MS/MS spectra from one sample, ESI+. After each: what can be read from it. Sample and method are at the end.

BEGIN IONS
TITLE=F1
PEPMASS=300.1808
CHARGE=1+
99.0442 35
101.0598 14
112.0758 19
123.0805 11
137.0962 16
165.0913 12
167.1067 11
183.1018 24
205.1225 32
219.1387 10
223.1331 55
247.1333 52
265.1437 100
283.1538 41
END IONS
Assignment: The ion is C15H26NO5+. (p = 1.00). Retention 6.1 min.
Peak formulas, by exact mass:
  99.0442 C5H7O2+
  101.0598 C5H9O2+ loss of C10H17NO3
  123.0805 C8H11O+ loss of C7H15NO4
  137.0962 C9H13O+ loss of C6H13NO4
  165.0913 C10H13O2+ loss of C5H13NO3
  167.1067 C10H15O2+ loss of C5H11NO3
  183.1018 C10H15O3+ loss of C5H11NO2
  205.1225 C13H17O2+ loss of C2H9NO3
  219.1387 C14H19O2+ loss of CH7NO3
  223.1331 C13H19O3+ loss of C2H7NO2
  247.1333 C15H19O3+ loss of 2 H2O + NH3
  265.1437 C15H21O4+ loss of H2O + NH3
  283.1538 C15H23O5+ loss of NH3

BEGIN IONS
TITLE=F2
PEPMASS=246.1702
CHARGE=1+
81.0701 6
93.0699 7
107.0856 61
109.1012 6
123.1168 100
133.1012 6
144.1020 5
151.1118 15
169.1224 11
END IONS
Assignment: The ion is C12H24NO4+. (p = 1.00). Retention 6.1 min.
Peak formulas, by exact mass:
  81.0701 C6H9+ loss of C6H15NO4
  93.0699 C7H9+ loss of C5H15NO4
  107.0856 C8H11+ loss of C4H13NO4
  109.1012 C8H13+ loss of C4H11NO4
  123.1168 C9H15+ loss of C3H9NO4
  133.1012 C10H13+ loss of C2H11NO4
  151.1118 C10H15O+ loss of C2H9NO3
  169.1224 C10H17O2+ loss of C2H7NO2

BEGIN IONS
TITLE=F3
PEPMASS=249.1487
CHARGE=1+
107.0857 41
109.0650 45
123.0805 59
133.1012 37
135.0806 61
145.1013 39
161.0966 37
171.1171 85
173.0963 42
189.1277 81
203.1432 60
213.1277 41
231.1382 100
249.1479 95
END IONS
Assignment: The ion is C15H21O3+. Likely class: Prenol lipids. May be an in-source fragment. (p = 1.00). Retention 6.1 min.
Peak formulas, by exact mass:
  107.0857 C8H11+ loss of C7H10O3
  109.0650 C7H9O+ loss of C8H12O2
  123.0805 C8H11O+ loss of C7H10O2
  133.1012 C10H13+ loss of C5H8O3
  135.0806 C9H11O+ loss of C6H10O2
  145.1013 C11H13+ loss of C4H8O3
  161.0966 C11H13O+ loss of C4H8O2
  171.1171 C13H15+ loss of C2H6O3
  173.0963 C12H13O+ loss of C3H8O2
  189.1277 C13H17O+ loss of C2H4O2
  203.1432 C14H19O+ loss of CH2O2
  213.1277 C15H17O+ loss of 2 H2O
  231.1382 C15H19O2+ loss of H2O
  249.1479 C15H21O3+ precursor

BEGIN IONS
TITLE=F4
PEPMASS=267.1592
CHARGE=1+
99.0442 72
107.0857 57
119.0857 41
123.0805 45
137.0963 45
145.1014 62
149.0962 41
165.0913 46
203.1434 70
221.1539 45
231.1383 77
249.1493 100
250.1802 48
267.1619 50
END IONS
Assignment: The ion is C15H23O4+. Likely class: Prenol lipids. May be an in-source fragment. (p = 1.00). Retention 6.2 min.
Peak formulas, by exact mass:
  99.0442 C5H7O2+ loss of C10H16O2
  107.0857 C8H11+ loss of C7H12O4
  119.0857 C9H11+ loss of C6H12O4
  123.0805 C8H11O+ loss of C7H12O3
  137.0963 C9H13O+ loss of C6H10O3
  145.1014 C11H13+ loss of C4H10O4
  149.0962 C10H13O+ loss of C5H10O3
  165.0913 C10H13O2+ loss of C5H10O2
  203.1434 C14H19O+ loss of CH2O2 + H2O
  221.1539 C14H21O2+ loss of CH2O2
  231.1383 C15H19O2+ loss of 2 H2O
  249.1493 C15H21O3+ loss of H2O
  267.1619 C15H23O4+ precursor

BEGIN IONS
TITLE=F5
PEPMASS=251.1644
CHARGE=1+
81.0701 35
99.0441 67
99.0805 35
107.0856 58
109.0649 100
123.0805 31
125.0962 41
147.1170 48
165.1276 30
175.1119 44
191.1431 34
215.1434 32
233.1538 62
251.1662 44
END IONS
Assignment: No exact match. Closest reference: 5-hydroxyculmorin, CC1(C)C(O)CCC2(C)C3C(O)CC2(C)C(O)C31 ([M+H-H2O]+ 237.1849), shifted by +13.9793 (+O -H2). 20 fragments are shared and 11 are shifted. That gives C15H23O3+. The link is tentative. Retention 6.2 min.
Peak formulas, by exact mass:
  81.0701 C6H9+ loss of C9H14O3
  99.0441 C5H7O2+ loss of C10H16O
  99.0805 C6H11O+ loss of C9H12O2
  107.0856 C8H11+ loss of C7H12O3
  109.0649 C7H9O+ loss of C8H14O2
  123.0805 C8H11O+ loss of C7H12O2
  125.0962 C8H13O+ loss of C7H10O2
  147.1170 C11H15+ loss of C4H8O3
  175.1119 C12H15O+ loss of C3H8O2
  191.1431 C13H19O+ loss of C2H4O2
  215.1434 C15H19O+ loss of 2 H2O
  233.1538 C15H21O2+ loss of H2O
  251.1662 C15H23O3+ precursor

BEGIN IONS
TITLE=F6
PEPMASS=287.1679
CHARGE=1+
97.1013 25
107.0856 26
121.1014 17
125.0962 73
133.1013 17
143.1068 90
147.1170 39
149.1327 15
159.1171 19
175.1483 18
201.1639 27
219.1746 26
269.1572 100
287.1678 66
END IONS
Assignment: The ion is C15H27O3S+. (p = 0.91). Retention 6.2 min.
Peak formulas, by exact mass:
  97.1013 C7H13+ loss of C8H14O3S
  107.0856 C8H11+ loss of C7H16O3S
  125.0962 C8H13O+ loss of C7H14O2S
  133.1013 C10H13+ loss of C5H14O3S
  143.1068 C8H15O2+ loss of C7H12OS
  147.1170 C11H15+ loss of C4H12O3S
  149.1327 C11H17+ loss of C4H10O3S
  159.1171 C12H15+ loss of C3H12O3S
  175.1483 C13H19+ loss of C2H8O3S
  201.1639 C15H21+ loss of H6O3S
  219.1746 C15H23O+ loss of H4O2S
  269.1572 C15H25O2S+ loss of H2O
  287.1678 C15H27O3S+ precursor

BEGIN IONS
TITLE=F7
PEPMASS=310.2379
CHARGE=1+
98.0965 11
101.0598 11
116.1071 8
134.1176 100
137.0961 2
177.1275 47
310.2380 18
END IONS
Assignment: Ion C18H32NO3+, likely [M+H]+ of C18H31NO3; structure open. (p = 0.95). Retention 6.2 min.
Peak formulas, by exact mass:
  98.0965 C6H12N+
  101.0598 C5H9O2+
  116.1071 C6H14NO+ loss of C12H18O2
  134.1176 C6H16NO2+ loss of C12H16O
  177.1275 C12H17O+ loss of C6H15NO2
  310.2380 C18H32NO3+ precursor

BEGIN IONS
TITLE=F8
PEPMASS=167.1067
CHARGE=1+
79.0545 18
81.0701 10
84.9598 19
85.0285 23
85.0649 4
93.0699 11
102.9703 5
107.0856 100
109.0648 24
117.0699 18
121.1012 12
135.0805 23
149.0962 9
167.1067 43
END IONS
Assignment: The ion is C10H15O2+. (p = 1.00). Retention 6.2 min.
Peak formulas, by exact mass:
  79.0545 C6H7+ loss of C4H8O2
  81.0701 C6H9+ loss of C4H6O2
  85.0285 C4H5O2+ loss of C6H10
  85.0649 C5H9O+ loss of C5H6O
  93.0699 C7H9+ loss of C3H6O2
  107.0856 C8H11+ loss of C2H4O2
  109.0648 C7H9O+ loss of C3H6O
  117.0699 C9H9+ loss of CH6O2
  135.0805 C9H11O+ loss of CH4O
  149.0962 C10H13O+ loss of H2O
  167.1067 C10H15O2+ precursor

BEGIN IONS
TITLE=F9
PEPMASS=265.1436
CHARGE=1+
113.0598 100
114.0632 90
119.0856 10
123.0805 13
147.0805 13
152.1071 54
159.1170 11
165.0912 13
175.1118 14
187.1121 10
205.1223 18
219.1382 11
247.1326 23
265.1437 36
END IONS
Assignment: The ion is C15H21O4+. (p = 1.00). Retention 6.3 min.
Peak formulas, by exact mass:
  113.0598 C6H9O2+ loss of C9H12O2
  119.0856 C9H11+ loss of C6H10O4
  123.0805 C8H11O+ loss of C7H10O3
  147.0805 C10H11O+ loss of C5H10O3
  159.1170 C12H15+ loss of C3H6O4
  165.0912 C10H13O2+ loss of C5H8O2
  175.1118 C12H15O+ loss of C3H6O3
  187.1121 C13H15O+ loss of C2H6O3
  205.1223 C13H17O2+ loss of C2H4O2
  219.1382 C14H19O2+ loss of CH2O2
  247.1326 C15H19O3+ loss of H2O
  265.1437 C15H21O4+ precursor

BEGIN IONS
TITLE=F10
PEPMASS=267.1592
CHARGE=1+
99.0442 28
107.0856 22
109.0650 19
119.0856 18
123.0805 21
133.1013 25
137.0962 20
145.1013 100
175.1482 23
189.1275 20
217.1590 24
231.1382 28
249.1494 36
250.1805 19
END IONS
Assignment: The ion is C15H23O4+. May be an in-source fragment. (p = 1.00). Retention 6.3 min.
Peak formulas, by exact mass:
  99.0442 C5H7O2+ loss of C10H16O2
  107.0856 C8H11+ loss of C7H12O4
  109.0650 C7H9O+ loss of C8H14O3
  119.0856 C9H11+ loss of C6H12O4
  123.0805 C8H11O+ loss of C7H12O3
  133.1013 C10H13+ loss of C5H10O4
  137.0962 C9H13O+ loss of C6H10O3
  145.1013 C11H13+ loss of C4H10O4
  175.1482 C13H19+ loss of C2H4O4
  189.1275 C13H17O+ loss of C2H6O3
  231.1382 C15H19O2+ loss of 2 H2O
  249.1494 C15H21O3+ loss of H2O

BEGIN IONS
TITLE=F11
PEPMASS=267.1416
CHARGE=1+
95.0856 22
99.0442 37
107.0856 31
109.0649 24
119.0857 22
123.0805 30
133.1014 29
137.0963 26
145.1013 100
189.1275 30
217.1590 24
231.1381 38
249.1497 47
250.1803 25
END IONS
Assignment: The ion is C15H23O2S+. This ion alone may not settle the call. (p = 0.93). Retention 6.3 min.
Peak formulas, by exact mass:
  95.0856 C7H11+ loss of C8H12O2S
  99.0442 C5H7O2+ loss of C10H16S
  107.0856 C8H11+ loss of C7H12O2S
  109.0649 C7H9O+ loss of C8H14OS
  119.0857 C9H11+ loss of C6H12O2S
  123.0805 C8H11O+ loss of C7H12OS
  133.1014 C10H13+ loss of C5H10O2S
  137.0963 C9H13O+ loss of C6H10OS
  145.1013 C11H13+ loss of C4H10O2S
  189.1275 C13H17O+ loss of C2H6OS
  217.1590 C15H21O+ loss of H2OS
  231.1381 C15H19O2+ loss of H4S

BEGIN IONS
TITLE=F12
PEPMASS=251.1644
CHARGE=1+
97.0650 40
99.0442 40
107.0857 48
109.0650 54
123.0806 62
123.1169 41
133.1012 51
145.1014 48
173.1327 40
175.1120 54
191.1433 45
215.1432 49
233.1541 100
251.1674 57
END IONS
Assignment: Formula C15H22O3, ion [M+H]+. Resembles 6,7-bis(hydroxymethyl)-4,9a-dimethyl-2,7,8,9-tetrahydro-1H-benzo[7]annulen-3-one (CC1=C2C=C(CO)C(CO)CCC2(C)CCC1=O) but not peak for peak; possibly an isomer. Retention 6.3 min.
Peak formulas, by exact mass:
  97.0650 C6H9O+ loss of C9H14O2
  107.0857 C8H11+ loss of C7H12O3
  109.0650 C7H9O+ loss of C8H14O2
  123.0806 C8H11O+ loss of C7H12O2
  133.1012 C10H13+ loss of C5H10O3
  145.1014 C11H13+ loss of C4H10O3
  173.1327 C13H17+ loss of C2H6O3
  175.1120 C12H15O+ loss of C3H8O2
  191.1433 C13H19O+ loss of C2H4O2
  215.1432 C15H19O+ loss of 2 H2O
  233.1541 C15H21O2+ loss of H2O
  251.1674 C15H23O3+ precursor

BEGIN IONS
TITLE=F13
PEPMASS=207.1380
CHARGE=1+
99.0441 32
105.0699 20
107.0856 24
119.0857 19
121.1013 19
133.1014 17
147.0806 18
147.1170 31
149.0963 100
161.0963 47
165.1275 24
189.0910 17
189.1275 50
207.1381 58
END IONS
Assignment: The ion is C13H19O2+. (p = 1.00). Retention 6.3 min.
Peak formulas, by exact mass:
  99.0441 C5H7O2+ loss of C8H12
  105.0699 C8H9+ loss of C5H10O2
  107.0856 C8H11+ loss of C5H8O2
  119.0857 C9H11+ loss of C4H8O2
  133.1014 C10H13+ loss of C3H6O2
  147.0806 C10H11O+ loss of C3H8O
  147.1170 C11H15+ loss of C2H4O2
  149.0963 C10H13O+ loss of C3H6O
  161.0963 C11H13O+ loss of C2H6O
  165.1275 C11H17O+ loss of C2H2O
  189.1275 C13H17O+ loss of H2O
  207.1381 C13H19O2+ precursor

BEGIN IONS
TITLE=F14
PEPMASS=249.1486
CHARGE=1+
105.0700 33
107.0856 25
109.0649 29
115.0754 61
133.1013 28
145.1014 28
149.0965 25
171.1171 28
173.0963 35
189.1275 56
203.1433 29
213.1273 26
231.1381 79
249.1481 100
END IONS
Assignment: The ion is C15H21O3+. (p = 1.00). Retention 6.3 min.
Peak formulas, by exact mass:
  105.0700 C8H9+ loss of C7H12O3
  107.0856 C8H11+ loss of C7H10O3
  109.0649 C7H9O+ loss of C8H12O2
  115.0754 C6H11O2+ loss of C9H10O
  133.1013 C10H13+ loss of C5H8O3
  145.1014 C11H13+ loss of C4H8O3
  149.0965 C10H13O+ loss of C5H8O2
  171.1171 C13H15+ loss of C2H6O3
  173.0963 C12H13O+ loss of C3H8O2
  189.1275 C13H17O+ loss of C2H4O2
  203.1433 C14H19O+ loss of CH2O2
  213.1273 C15H17O+ loss of 2 H2O
  231.1381 C15H19O2+ loss of H2O
  249.1481 C15H21O3+ precursor

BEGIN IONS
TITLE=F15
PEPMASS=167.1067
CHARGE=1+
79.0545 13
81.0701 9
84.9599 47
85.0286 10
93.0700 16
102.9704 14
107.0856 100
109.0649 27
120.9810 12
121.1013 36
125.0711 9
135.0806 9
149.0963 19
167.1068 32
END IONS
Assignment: The ion is C10H15O2+. (p = 1.00). Retention 6.3 min.
Peak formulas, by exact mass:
  79.0545 C6H7+ loss of C4H8O2
  81.0701 C6H9+ loss of C4H6O2
  85.0286 C4H5O2+ loss of C6H10
  93.0700 C7H9+ loss of C3H6O2
  107.0856 C8H11+ loss of C2H4O2
  109.0649 C7H9O+ loss of C3H6O
  135.0806 C9H11O+ loss of CH4O
  149.0963 C10H13O+ loss of H2O
  167.1068 C10H15O2+ precursor

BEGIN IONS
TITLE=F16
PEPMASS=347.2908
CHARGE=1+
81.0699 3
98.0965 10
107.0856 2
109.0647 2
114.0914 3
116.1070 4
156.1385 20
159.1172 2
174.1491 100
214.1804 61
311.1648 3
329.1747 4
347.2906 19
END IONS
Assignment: The ion is C18H39N2O4+. (p = 0.92). Retention 6.3 min.
Peak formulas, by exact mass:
  98.0965 C6H12N+
  156.1385 C9H18NO+ loss of C9H21NO3
  174.1491 C9H20NO2+ loss of C9H19NO2
  214.1804 C12H24NO2+ loss of C6H15NO2
  347.2906 C18H39N2O4+ precursor

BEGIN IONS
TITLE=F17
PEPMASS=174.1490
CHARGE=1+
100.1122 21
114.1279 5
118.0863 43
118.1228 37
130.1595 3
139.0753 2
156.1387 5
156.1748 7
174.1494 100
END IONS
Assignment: The ion is C9H20NO2+. (p = 1.00). Retention 6.4 min.
Peak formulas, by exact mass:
  100.1122 C6H14N+ loss of C3H6O2
  114.1279 C7H16N+ loss of C2H4O2
  118.0863 C5H12NO2+ loss of C4H8
  118.1228 C6H16NO+ loss of C3H4O
  130.1595 C8H20N+ loss of CO2
  156.1387 C9H18NO+ loss of H2O
  174.1494 C9H20NO2+ precursor

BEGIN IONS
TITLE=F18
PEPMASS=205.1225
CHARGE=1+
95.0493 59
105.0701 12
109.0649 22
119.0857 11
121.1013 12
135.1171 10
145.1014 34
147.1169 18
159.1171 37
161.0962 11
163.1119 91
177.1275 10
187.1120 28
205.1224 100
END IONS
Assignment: The ion is C13H17O2+. (p = 1.00). Retention 6.4 min.
Peak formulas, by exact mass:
  95.0493 C6H7O+ loss of C7H10O
  105.0701 C8H9+ loss of C5H8O2
  109.0649 C7H9O+ loss of C6H8O
  119.0857 C9H11+ loss of C4H6O2
  135.1171 C10H15+ loss of C3H2O2
  145.1014 C11H13+ loss of C2H4O2
  147.1169 C11H15+ loss of C2H2O2
  159.1171 C12H15+ loss of CH2O2
  161.0962 C11H13O+ loss of C2H4O
  163.1119 C11H15O+ loss of C2H2O
  177.1275 C12H17O+ loss of CO
  187.1120 C13H15O+ loss of H2O
  205.1224 C13H17O2+ precursor

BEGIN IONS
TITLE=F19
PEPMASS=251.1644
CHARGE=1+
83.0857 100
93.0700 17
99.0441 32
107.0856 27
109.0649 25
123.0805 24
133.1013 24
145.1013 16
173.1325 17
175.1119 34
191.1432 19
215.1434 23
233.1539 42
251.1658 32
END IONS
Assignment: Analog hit: Dihydroartemisinin | CC1CCC2C(C)C(O)OC3OC4(C)CCC1C32OO4 | [M+H-2H2O]+ | delta +2.0157 | +H2. 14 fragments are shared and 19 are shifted. Ion formula C15H23O3+. The link is tentative. Retention 6.4 min.
Peak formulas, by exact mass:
  83.0857 C6H11+ loss of C9H12O3
  93.0700 C7H9+ loss of C8H14O3
  107.0856 C8H11+ loss of C7H12O3
  109.0649 C7H9O+ loss of C8H14O2
  123.0805 C8H11O+ loss of C7H12O2
  133.1013 C10H13+ loss of C5H10O3
  145.1013 C11H13+ loss of C4H10O3
  173.1325 C13H17+ loss of C2H6O3
  175.1119 C12H15O+ loss of C3H8O2
  191.1432 C13H19O+ loss of C2H4O2
  215.1434 C15H19O+ loss of 2 H2O
  233.1539 C15H21O2+ loss of H2O
  251.1658 C15H23O3+ precursor

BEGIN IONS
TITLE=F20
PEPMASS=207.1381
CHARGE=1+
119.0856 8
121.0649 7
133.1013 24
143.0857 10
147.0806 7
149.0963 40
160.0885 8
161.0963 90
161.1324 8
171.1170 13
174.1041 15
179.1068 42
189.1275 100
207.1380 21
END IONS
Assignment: The ion is C13H19O2+. (p = 1.00). Retention 6.4 min.
Peak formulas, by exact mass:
  119.0856 C9H11+ loss of C4H8O2
  121.0649 C8H9O+ loss of C5H10O
  133.1013 C10H13+ loss of C3H6O2
  143.0857 C11H11+ loss of C2H8O2
  147.0806 C10H11O+ loss of C3H8O
  149.0963 C10H13O+ loss of C3H6O
  161.0963 C11H13O+ loss of C2H6O
  161.1324 C12H17+ loss of CH2O2
  171.1170 C13H15+ loss of 2 H2O
  174.1041 C12H14O+•
  179.1068 C11H15O2+ loss of C2H4
  189.1275 C13H17O+ loss of H2O
  207.1380 C13H19O2+ precursor

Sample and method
Source given for the study: environmental samples
Instrument: Q Exactive
Study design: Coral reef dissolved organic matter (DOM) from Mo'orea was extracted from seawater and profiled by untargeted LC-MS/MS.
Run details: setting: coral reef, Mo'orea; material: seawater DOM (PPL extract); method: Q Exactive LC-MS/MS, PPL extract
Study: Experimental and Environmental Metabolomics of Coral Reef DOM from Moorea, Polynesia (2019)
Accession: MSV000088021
